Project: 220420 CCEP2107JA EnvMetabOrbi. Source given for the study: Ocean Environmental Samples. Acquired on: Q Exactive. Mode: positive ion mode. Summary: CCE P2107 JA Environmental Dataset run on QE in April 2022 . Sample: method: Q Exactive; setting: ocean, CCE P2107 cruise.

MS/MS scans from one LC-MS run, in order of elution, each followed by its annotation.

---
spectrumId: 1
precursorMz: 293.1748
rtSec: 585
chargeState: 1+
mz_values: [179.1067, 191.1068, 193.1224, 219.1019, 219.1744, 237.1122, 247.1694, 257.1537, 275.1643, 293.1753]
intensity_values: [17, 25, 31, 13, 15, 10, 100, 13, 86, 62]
ann: ["C11H15O2+ loss of C6H10O2", "C12H15O2+ loss of C5H10O2", null, null, "C15H23O+ loss of C2H2O3", null, "C16H23O2+ loss of CH2O2", "C17H21O2+ loss of 2 H2O", "C17H23O3+ loss of H2O", "C17H25O4+ precursor"]
-> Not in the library, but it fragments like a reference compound (CC(C(=O)O)=C1CCC2(C)CCC(=O)C(C)C2C1=O) offset by +28.0313 = +C2H4. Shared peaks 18, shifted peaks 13. That gives C17H24O4 ([M+H]+). Treat the relationship as a lead only.

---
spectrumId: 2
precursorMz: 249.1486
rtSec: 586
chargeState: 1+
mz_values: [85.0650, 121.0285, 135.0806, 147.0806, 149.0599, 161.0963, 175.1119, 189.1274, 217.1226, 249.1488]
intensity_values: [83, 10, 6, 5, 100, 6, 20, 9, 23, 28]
ann: ["C5H9O+ loss of C10H12O2", "C7H5O2+ loss of C8H16O", "C9H11O+ loss of C6H10O2", "C10H11O+ loss of C5H10O2", "C9H9O2+ loss of C6H12O", "C11H13O+ loss of C4H8O2", "C12H15O+ loss of C3H6O2", "C13H17O+ loss of C2H4O2", "C14H17O2+ loss of CH4O", "C15H21O3+ precursor"]
-> Ion formula C15H21O3+; adduct and structure open. Confidence 1.00.

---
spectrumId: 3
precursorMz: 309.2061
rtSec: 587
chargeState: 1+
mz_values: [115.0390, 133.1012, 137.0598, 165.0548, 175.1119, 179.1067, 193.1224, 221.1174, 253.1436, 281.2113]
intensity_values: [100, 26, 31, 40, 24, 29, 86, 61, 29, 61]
ann: ["C5H7O3+ loss of C13H22O", "C10H13+ loss of C8H16O4", "C8H9O2+ loss of C10H20O2", "C9H9O3+ loss of C9H20O", "C12H15O+ loss of C6H14O3", "C11H15O2+ loss of C7H14O2", "C12H17O2+ loss of C6H12O2", "C13H17O3+ loss of C5H12O", "C14H21O4+ loss of C4H8", "C17H29O3+ loss of CO"]
-> Ion formula C18H29O4+; adduct and structure open. Confidence 1.00.

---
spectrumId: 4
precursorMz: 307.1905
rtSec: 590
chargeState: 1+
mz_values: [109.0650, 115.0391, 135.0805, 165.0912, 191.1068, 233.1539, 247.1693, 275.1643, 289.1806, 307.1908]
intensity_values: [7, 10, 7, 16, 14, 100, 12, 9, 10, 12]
ann: ["C7H9O+ loss of C11H18O3", "C5H7O3+ loss of C13H20O", "C9H11O+ loss of C9H16O3", "C10H13O2+ loss of C8H14O2", "C12H15O2+ loss of C6H12O2", "C15H21O2+ loss of C3H6O2", "C16H23O2+ loss of C2H4O2", "C17H23O3+ loss of CH4O", "C18H25O3+ loss of H2O", "C18H27O4+ precursor"]
-> Ion formula C18H27O4+; adduct and structure open. Confidence 1.00.

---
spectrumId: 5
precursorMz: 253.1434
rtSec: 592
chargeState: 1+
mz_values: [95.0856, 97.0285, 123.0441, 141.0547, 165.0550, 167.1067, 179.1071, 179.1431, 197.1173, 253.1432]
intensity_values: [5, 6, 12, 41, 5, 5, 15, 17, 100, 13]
ann: ["C7H11+ loss of C7H10O4", "C5H5O2+ loss of C9H16O2", "C7H7O2+ loss of C7H14O2", "C7H9O3+ loss of C7H12O", "C9H9O3+ loss of C5H12O", "C10H15O2+ loss of C4H6O2", "C11H15O2+ loss of C3H6O2", "C12H19O+ loss of C2H2O3", "C11H17O3+ loss of C3H4O", "C14H21O4+ precursor"]
-> Ion formula C14H21O4+; adduct and structure open. Confidence 0.99.

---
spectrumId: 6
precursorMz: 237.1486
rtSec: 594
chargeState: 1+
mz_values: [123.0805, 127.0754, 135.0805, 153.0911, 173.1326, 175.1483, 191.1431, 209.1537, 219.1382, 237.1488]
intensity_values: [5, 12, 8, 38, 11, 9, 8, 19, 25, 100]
ann: ["C8H11O+ loss of C6H10O2", "C7H11O2+ loss of C7H10O", "C9H11O+ loss of C5H10O2", "C9H13O2+ loss of C5H8O", "C13H17+ loss of CH2O2 + H2O", "C13H19+ loss of CH2O3", "C13H19O+ loss of CH2O2", "C13H21O2+ loss of CO", "C14H19O2+ loss of H2O", "C14H21O3+ precursor"]
-> Ion C14H21O3+, likely [M+H]+ of C14H20O3; structure open. Confidence 0.70.

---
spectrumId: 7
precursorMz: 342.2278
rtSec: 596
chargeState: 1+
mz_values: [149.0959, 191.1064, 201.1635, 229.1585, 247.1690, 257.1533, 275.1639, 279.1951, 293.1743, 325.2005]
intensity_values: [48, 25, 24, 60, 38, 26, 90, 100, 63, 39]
ann: ["C10H13O+ loss of C8H19NO4", null, "C15H21+ loss of C3H11NO5", "C16H21O+ loss of C2H11NO4", "C16H23O2+ loss of C2H9NO3", "C17H21O2+ loss of CH11NO3", "C17H23O3+ loss of CH9NO2", "C17H27O3+ loss of CH5NO2", "C17H25O4+ loss of CH7NO", "C18H29O5+ loss of NH3"]
-> Ion formula C18H32NO5+; adduct and structure open. Confidence 1.00.

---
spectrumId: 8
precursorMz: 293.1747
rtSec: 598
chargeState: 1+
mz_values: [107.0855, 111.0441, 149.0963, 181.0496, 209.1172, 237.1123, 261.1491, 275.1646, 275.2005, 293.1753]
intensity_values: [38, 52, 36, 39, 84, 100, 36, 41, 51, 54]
ann: ["C8H11+ loss of C9H14O4", "C6H7O2+ loss of C11H18O2", "C10H13O+ loss of C7H12O3", "C9H9O4+ loss of C8H16", "C12H17O3+ loss of C5H8O", "C13H17O4+ loss of C4H8", "C16H21O3+ loss of CH4O", "C17H23O3+ loss of H2O", null, "C17H25O4+ precursor"]
-> Ion formula C17H25O4+; adduct and structure open. Confidence 1.00.

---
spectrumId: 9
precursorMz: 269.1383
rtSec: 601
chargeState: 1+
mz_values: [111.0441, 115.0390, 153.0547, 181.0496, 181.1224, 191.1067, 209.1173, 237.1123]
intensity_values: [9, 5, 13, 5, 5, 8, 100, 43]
ann: ["C6H7O2+ loss of C8H14O3", "C5H7O3+ loss of C9H14O2", "C8H9O3+ loss of C6H12O2", "C9H9O4+ loss of C5H12O", "C11H17O2+ loss of C3H4O3", "C12H15O2+ loss of C2H6O3", "C12H17O3+ loss of C2H4O2", "C13H17O4+ loss of CH4O"]
-> Ion formula C14H21O5+; adduct and structure open. Confidence 1.00.

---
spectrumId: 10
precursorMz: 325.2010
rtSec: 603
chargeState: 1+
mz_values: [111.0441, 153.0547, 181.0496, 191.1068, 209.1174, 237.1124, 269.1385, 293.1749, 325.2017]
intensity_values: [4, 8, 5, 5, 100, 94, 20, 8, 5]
ann: ["C6H7O2+", "C8H9O3+ loss of C10H20O2", "C9H9O4+ loss of C9H20O", "C12H15O2+ loss of C6H14O3", "C12H17O3+ loss of C6H12O2", "C13H17O4+ loss of C5H12O", "C14H21O5+ loss of C4H8", "C17H25O4+ loss of CH4O", "C18H29O5+ precursor"]
-> Ion formula probably C18H29O5+. Confidence 0.84.

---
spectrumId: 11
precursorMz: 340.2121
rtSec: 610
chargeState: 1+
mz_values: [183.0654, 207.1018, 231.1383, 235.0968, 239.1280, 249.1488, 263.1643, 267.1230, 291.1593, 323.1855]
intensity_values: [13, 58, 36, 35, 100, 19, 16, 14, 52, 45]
ann: ["C9H11O4+ loss of C9H19NO", "C12H15O3+ loss of C6H15NO2", "C15H19O2+ loss of C3H11NO3", null, "C13H19O4+ loss of C5H11NO", "C15H21O3+ loss of C3H9NO2", "C16H23O3+ loss of C2H7NO2", "C14H19O5+ loss of C4H11N", "C17H23O4+ loss of CH7NO", "C18H27O5+ loss of NH3"]
-> Ion C18H30NO5+, likely [M+NH4]+ of C18H26O5; structure open. Confidence 0.99.

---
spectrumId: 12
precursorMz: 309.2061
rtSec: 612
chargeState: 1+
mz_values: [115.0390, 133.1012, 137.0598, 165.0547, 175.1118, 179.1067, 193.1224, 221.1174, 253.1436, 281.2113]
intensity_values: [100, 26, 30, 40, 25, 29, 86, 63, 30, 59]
ann: ["C5H7O3+ loss of C13H22O", "C10H13+ loss of C8H16O4", "C8H9O2+ loss of C10H20O2", "C9H9O3+ loss of C9H20O", "C12H15O+ loss of C6H14O3", "C11H15O2+ loss of C7H14O2", "C12H17O2+ loss of C6H12O2", "C13H17O3+ loss of C5H12O", "C14H21O4+ loss of C4H8", "C17H29O3+ loss of CO"]
-> Ion formula C18H29O4+; adduct and structure open. Confidence 1.00.

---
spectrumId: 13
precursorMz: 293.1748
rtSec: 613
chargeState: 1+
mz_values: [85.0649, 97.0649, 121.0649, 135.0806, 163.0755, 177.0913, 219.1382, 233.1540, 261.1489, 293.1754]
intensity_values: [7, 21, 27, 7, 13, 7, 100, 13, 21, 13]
ann: ["C5H9O+", "C6H9O+ loss of C11H16O3", "C8H9O+ loss of C9H16O3", "C9H11O+ loss of C8H14O3", "C10H11O2+ loss of C7H14O2", "C11H13O2+ loss of C6H12O2", "C14H19O2+ loss of C3H6O2", "C15H21O2+ loss of C2H4O2", "C16H21O3+ loss of CH4O", "C17H25O4+ precursor"]
-> Ion formula C17H25O4+; adduct and structure open. Confidence 1.00.

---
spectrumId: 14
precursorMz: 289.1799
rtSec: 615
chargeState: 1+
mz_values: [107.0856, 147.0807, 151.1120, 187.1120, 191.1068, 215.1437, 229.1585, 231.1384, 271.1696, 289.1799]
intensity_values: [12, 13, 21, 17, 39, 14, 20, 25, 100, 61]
ann: ["C8H11+ loss of C10H14O3", "C10H11O+ loss of C8H14O2", "C10H15O+ loss of C8H10O2", "C13H15O+ loss of C5H10O2", "C12H15O2+ loss of C6H10O", "C15H19O+ loss of C3H6O2", "C16H21O+ loss of C2H4O2", "C15H19O2+ loss of C3H6O", "C18H23O2+ loss of H2O", "C18H25O3+ precursor"]
-> Ion formula C18H25O3+; adduct and structure open. Confidence 0.99.

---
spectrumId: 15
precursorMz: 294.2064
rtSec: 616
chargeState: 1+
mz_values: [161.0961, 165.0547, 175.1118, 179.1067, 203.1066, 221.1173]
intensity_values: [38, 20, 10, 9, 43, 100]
ann: ["C11H13O+ loss of C6H15NO2", "C9H9O3+ loss of C8H19N", "C12H15O+ loss of C5H13NO2", "C11H15O2+ loss of C6H13NO", null, "C13H17O3+ loss of C4H11N"]
-> Ion formula C17H28NO3+; adduct and structure open. Confidence 1.00.

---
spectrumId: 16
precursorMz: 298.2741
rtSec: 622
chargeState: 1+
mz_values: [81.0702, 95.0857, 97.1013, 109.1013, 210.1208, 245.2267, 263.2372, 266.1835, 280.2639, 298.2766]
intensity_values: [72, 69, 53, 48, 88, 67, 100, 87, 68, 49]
ann: ["C6H9+", "C7H11+", "C7H13+", "C8H13+ loss of C10H23NO2", null, "C18H29+ loss of 2 H2O + NH3", "C18H31O+ loss of H2O + NH3", null, "C18H34NO+ loss of H2O", "C18H36NO2+ precursor"]
-> Ion formula C18H36NO2+; adduct and structure open. Confidence 0.95.

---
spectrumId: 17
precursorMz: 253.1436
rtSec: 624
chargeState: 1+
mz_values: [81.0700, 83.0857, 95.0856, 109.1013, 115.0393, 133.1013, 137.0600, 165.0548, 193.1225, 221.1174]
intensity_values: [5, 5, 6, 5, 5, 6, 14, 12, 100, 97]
ann: ["C6H9+ loss of C8H12O4", "C6H11+ loss of C8H10O4", "C7H11+ loss of C7H10O4", "C8H13+ loss of C6H8O4", "C5H7O3+ loss of C9H14O", "C10H13+ loss of C4H8O4", "C8H9O2+ loss of C6H12O2", "C9H9O3+ loss of C5H12O", "C12H17O2+ loss of C2H4O2", "C13H17O3+ loss of CH4O"]
-> Ion formula C14H21O4+; adduct and structure open. Confidence 1.00.

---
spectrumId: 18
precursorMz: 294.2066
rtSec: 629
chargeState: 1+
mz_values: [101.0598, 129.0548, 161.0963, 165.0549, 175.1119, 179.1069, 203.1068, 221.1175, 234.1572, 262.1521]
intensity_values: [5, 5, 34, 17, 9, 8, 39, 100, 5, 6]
ann: ["C5H9O2+ loss of C12H19NO", "C6H9O3+ loss of C11H19N", "C11H13O+ loss of C6H15NO2", "C9H9O3+ loss of C8H19N", "C12H15O+ loss of C5H13NO2", "C11H15O2+ loss of C6H13NO", null, "C13H17O3+ loss of C4H11N", null, null]
-> Ion formula C17H28NO3+; adduct and structure open. Likely class: Benzene and substituted derivatives. Confidence 1.00.

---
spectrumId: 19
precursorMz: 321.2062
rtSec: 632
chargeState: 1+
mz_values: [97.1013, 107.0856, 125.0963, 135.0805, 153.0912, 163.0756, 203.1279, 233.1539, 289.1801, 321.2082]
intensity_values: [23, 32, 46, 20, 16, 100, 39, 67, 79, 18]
ann: ["C7H13+", "C8H11+", "C8H13O+ loss of C11H16O3", "C9H11O+ loss of C10H18O3", "C9H13O2+ loss of C10H16O2", "C10H11O2+ loss of C9H18O2", "C10H19O4+ loss of C9H10", "C15H21O2+ loss of C4H8O2", "C18H25O3+ loss of CH4O", "C19H29O4+ precursor"]
-> Ion formula C19H29O4+; adduct and structure open. Confidence 1.00.

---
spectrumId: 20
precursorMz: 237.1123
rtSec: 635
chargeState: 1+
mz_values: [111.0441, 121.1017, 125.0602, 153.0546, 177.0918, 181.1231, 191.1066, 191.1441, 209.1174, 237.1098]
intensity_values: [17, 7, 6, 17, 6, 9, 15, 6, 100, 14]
ann: ["C6H7O2+ loss of C7H10O2", "C9H13+ loss of C4H4O4", "C7H9O2+ loss of C6H8O2", "C8H9O3+ loss of C5H8O", "C11H13O2+ loss of C2H4O2", "C11H17O2+ loss of C2O2", "C12H15O2+ loss of CH2O2", null, "C12H17O3+ loss of CO", "C13H17O4+ precursor"]
-> Ion formula C13H17O4+; adduct and structure open. Confidence 0.99.
